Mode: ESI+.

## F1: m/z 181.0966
LARGE (>25%) at m/z 163.0862 [C9H11N2O+ loss of H2O].
SMALL (<25%) at m/z 121.0753 [C7H9N2+ loss of C2H4O2], 124.0500, 125.0705 [C6H9N2O+ loss of C3H4O], 135.0911 [C8H11N2+ loss of CH2O2], 143.0266.
Interpretation: Ion formula C9H13N2O2+; adduct and structure open. tR 119 s.

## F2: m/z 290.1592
LARGE (>25%) at m/z 101.0593 [C5H9O2+], 129.0543 [C6H9O3+], 199.0598, 231.0858 [C10H15O6+ loss of C3H9N].
SMALL (<25%) at m/z 70.9212, 85.0282 [C4H5O2+], 143.0340, 156.9810, 191.7681, 217.0697 [C9H13O6+ loss of C4H11N], 262.8035.
Interpretation: Ion formula C13H24NO6+; adduct and structure open. Class: Fatty Acyls. tR 194 s.

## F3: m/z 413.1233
LARGE (>25%) at m/z 136.0614 [C5H6N5+], 200.0371 [C8H10NO3S+], 224.0372 [C10H10NO3S+], 242.0476 [C10H12NO4S+], 260.0582 [C10H14NO5S+], 278.0689.
SMALL (<25%) at m/z 130.0492 [C5H8NO3+], 143.0299, 158.0277, 172.0427 [C7H10NO2S+], 196.0420, 218.0477 [C8H12NO4S+], 262.8181, 343.2733, 348.9176.
Interpretation: Ion C15H21N6O6S+, likely [M+H]+ of C15H20N6O6S; structure open. Class: 5'-deoxyribonucleosides. tR 105 s.
Ranked candidates for C15H20N6O6S [M+H]+: CC(=O)NC(CSCC1OC(n2cnc3c(N)ncnc32)C(O)C1O)C(=O)O (in silico), p=0.19; none of these, p=0.81

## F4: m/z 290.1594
LARGE (>25%) at m/z 111.0436 [C6H7O2+], 129.0542 [C6H9O3+], 213.0753 [C10H13O5+ loss of C3H11NO], 231.0857 [C10H15O6+ loss of C3H9N].
SMALL (<25%) at m/z 83.0487, 85.0280 [C4H5O2+], 101.0593 [C5H9O2+], 144.1015.
Interpretation: Ion formula C13H24NO6+; adduct and structure open. tR 128 s.

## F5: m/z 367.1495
LARGE (>25%) at m/z 229.0966 [C13H13N2O2+], 247.1070 [C13H15N2O3+], 349.1387 [C17H21N2O6+ loss of H2O].
SMALL (<25%) at m/z 144.0802 [C10H10N+], 188.0701, 202.0857, 205.0967 [C11H13N2O2+], 215.0808, 230.0804 [C13H12NO3+], 254.0804, 258.1115, 271.1071, 276.1225, 296.0912, 301.1178, 313.1174, 314.1017, 331.1281 [C17H19N2O5+ loss of 2 H2O], 332.1119 [C17H18NO6+ loss of H2O + NH3], 350.1225 [C17H20NO7+ loss of NH3].
Interpretation: [M+H]+ of C17H22N2O7. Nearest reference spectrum Tryptophan 2-C-mannoside, [nH]1c(C2OC(CO)C(O)C(O)C2O)c(CC(N)C(=O)O)c2ccccc12; the fit is partial, so an isomer is as likely. Class: Organoheterocyclic compounds > Indoles and derivatives. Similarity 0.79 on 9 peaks. tR 114 s.

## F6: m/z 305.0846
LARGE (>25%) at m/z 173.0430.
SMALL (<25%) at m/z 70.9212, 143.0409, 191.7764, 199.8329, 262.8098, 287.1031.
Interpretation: No annotation. tR 110 s.

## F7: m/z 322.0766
LARGE (>25%) at m/z 276.0707 [C10H14NO8+ loss of CH2O2], 276.9537, 286.0551 [C11H12NO8+ loss of 2 H2O], 304.0656 [C11H14NO9+ loss of H2O].
SMALL (<25%) at m/z 143.0291, 156.9749, 258.0594 [C10H12NO7+ loss of CH2O2 + H2O], 262.8060, 307.6682, 314.8697.
Interpretation: Ion C11H16NO10+, likely [M+H]+ of C11H15NO10; structure open. Class: Carboxylic acids and derivatives. tR 81 s.

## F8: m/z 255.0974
LARGE (>25%) at m/z 109.0279 [C6H5O2+], 237.0862 [C11H13N2O4+ loss of H2O], 238.0703 [C11H12NO5+ loss of NH3].
SMALL (<25%) at m/z 70.9213, 129.0654 [C5H9N2O2+], 130.0491 [C5H8NO3+], 143.0218, 173.0579, 209.0913, 210.0754.
Interpretation: Ion formula C11H15N2O5+; adduct and structure open. Class: Carboxylic acids and derivatives. tR 183 s.

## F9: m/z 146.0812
LARGE (>25%) at m/z 100.0753 [C5H10NO+ loss of CH2O2].
SMALL (<25%) at m/z 70.9211, 128.0705 [C6H10NO2+ loss of H2O], 143.0367.
Interpretation: Ion C6H12NO3+, likely [M+H]+ of C6H11NO3; structure open. Class: Carboxylic acids and derivatives. tR 58 s.

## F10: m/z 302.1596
LARGE (>25%) at m/z 113.0592 [C6H9O2+], 197.0801 [C10H13O4+], 225.0750 [C11H13O5+ loss of C3H11NO], 243.0859 [C11H15O6+ loss of C3H9N].
SMALL (<25%) at m/z 76.9152, 141.0543 [C7H9O3+], 143.0246, 173.0594 [C11H9O2+], 199.8281, 262.8011, 285.0259.
Interpretation: Ion formula C14H24NO6+; adduct and structure open. Class: Fatty Acyls. tR 172 s.

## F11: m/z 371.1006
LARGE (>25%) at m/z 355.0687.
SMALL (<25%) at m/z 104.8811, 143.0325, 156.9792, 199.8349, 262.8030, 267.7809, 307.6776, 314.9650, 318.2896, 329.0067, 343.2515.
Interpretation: Unknown. tR 103 s.

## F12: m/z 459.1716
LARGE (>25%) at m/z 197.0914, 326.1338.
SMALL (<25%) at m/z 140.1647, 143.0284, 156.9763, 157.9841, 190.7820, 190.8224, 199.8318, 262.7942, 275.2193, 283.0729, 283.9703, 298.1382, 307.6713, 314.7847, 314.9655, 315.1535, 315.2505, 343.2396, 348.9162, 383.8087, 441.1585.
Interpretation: No confident match or formula. tR 190 s.

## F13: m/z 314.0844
LARGE (>25%) at m/z 296.0732 [C11H15NNaO7+ loss of H2O].
SMALL (<25%) at m/z 226.0682 [C8H13NNaO5+ loss of C3H4O3], 234.0733 [C10H13NNaO4+ loss of CH4O4], 236.0522 [C9H11NNaO5+ loss of C2H6O3], 248.0527, 252.0835 [C10H15NNaO5+ loss of CH2O3].
Interpretation: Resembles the [M+Na]+ spectrum of N-acetylneuraminate (CC(=O)NC1C(O)CC(O)(C(=O)O)OC1C(O)C(O)CO, m/z 332.0952); the precursor differs by -H2O. Ion formula C11H17NNaO8+. The formula is firmer than the structure. tR 62 s.

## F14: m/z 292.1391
LARGE (>25%) at m/z 214.1069 [C10H16NO4+ loss of C2H6O3], 246.1331 [C11H20NO5+ loss of CH2O2].
SMALL (<25%) at m/z 70.9212, 130.0496 [C5H8NO3+], 143.0260, 148.0600 [C5H10NO4+], 156.9721, 179.9468, 262.8055, 274.0925, 274.1318, 275.1731.
Interpretation: Ion formula C12H22NO7+; adduct and structure open. Class: Carboxylic acids and derivatives. tR 83 s.

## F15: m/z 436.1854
LARGE (>25%) at m/z 246.1442 [C10H20N3O4+], 305.0907 [C10H17N4O5S+], 418.1743 [C16H28N5O6S+ loss of H2O], 419.1583 [C16H27N4O7S+ loss of NH3].
SMALL (<25%) at m/z 143.0259, 156.9711, 191.0476 [C6H11N2O3S+], 199.8336, 212.0918, 228.1330 [C10H18N3O3+], 229.1171 [C10H17N2O4+], 262.8003, 270.0533, 288.0641 [C10H14N3O5S+], 298.1402, 300.1535, 314.8512, 314.9213, 314.9859, 323.0994, 341.3910, 343.2461, 347.1345, 348.9218, 353.1903, 356.1308, 401.1471 [C16H25N4O6S+ loss of H2O + NH3], 402.1318.
Interpretation: Ion C16H30N5O7S+, likely [M+H]+ of C16H29N5O7S; structure open. Class: Polypeptides. tR 119 s.
Ranked candidates for C16H29N5O7S [M+H]+: CC(C)CC(NC(=O)C(CC(N)=O)NC(=O)C(CO)NC(=O)C(N)CS)C(=O)O (in silico), p=0.06; CCC(C)C(NC(=O)C(CC(N)=O)NC(=O)C(CO)NC(=O)C(N)CS)C(=O)O (in silico), p=0.04; none of these, p=0.90

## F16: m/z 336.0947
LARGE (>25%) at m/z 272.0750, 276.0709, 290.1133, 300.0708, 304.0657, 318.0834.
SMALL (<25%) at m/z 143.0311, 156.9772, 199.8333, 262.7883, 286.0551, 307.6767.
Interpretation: No confident match or formula. tR 139 s.

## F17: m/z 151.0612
LARGE (>25%) at m/z 94.0396 [C4H4N3+ loss of C2H3NO], 110.0345 [C4H4N3O+ loss of C2H3N].
SMALL (<25%) at m/z 70.9210, 133.0507.
Interpretation: Ion formula C6H7N4O+; adduct and structure open. tR 107 s.

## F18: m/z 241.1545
LARGE (>25%) at m/z 128.1065 [C7H14NO+], 196.0964 [C10H14NO3+ loss of C2H7N].
SMALL (<25%) at m/z 84.0804 [C5H10N+], 144.1014 [C7H14NO2+ loss of C5H7NO], 168.1015 [C9H14NO2+ loss of C3H7NO], 213.1593 [C11H21N2O2+ loss of CO].
Interpretation: Ion formula C12H21N2O3+; adduct and structure open. tR 80 s.

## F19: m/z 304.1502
LARGE (>25%) at m/z 240.1340 [C11H18N3O3+ loss of CH2O2 + H2O], 268.1289 [C12H18N3O4+ loss of 2 H2O], 286.1391 [C12H20N3O5+ loss of H2O].
SMALL (<25%) at m/z 70.9213, 132.1016 [C6H14NO2+], 143.0311, 156.9781, 173.0554 [C6H9N2O4+], 192.0921, 199.8314, 258.1441 [C11H20N3O4+ loss of CH2O2], 262.8035, 281.2628.
Interpretation: Ion C12H22N3O6+, likely [M+H]+ of C12H21N3O6; structure open. tR 222 s.

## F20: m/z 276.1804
LARGE (>25%) at m/z 85.0280 [C4H5O2+], 145.0492 [C6H9O4+], 217.1065 [C10H17O5+ loss of C3H9N].
SMALL (<25%) at m/z 97.0645 [C6H9O+], 103.0385 [C4H7O3+], 115.0749 [C6H11O2+], 133.0857, 143.0317, 144.1009, 199.0961 [C10H15O4+ loss of C3H11NO], 258.1523, 262.8046.
Interpretation: Fragments are those of a acylcarnitine. Mass fits CAR 6:0;O, C13H25NO5, as [M+H]+. tR 219 s.

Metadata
Organism or sample type: Homo sapiens
Acquired on: LTQ Orbitrap
Sample: time: 24 h; treatment: blueberry (Vaccinium corymbosum) supplement; method: positive ionization, DDA, LTQ Orbitrap; material: urine
Study: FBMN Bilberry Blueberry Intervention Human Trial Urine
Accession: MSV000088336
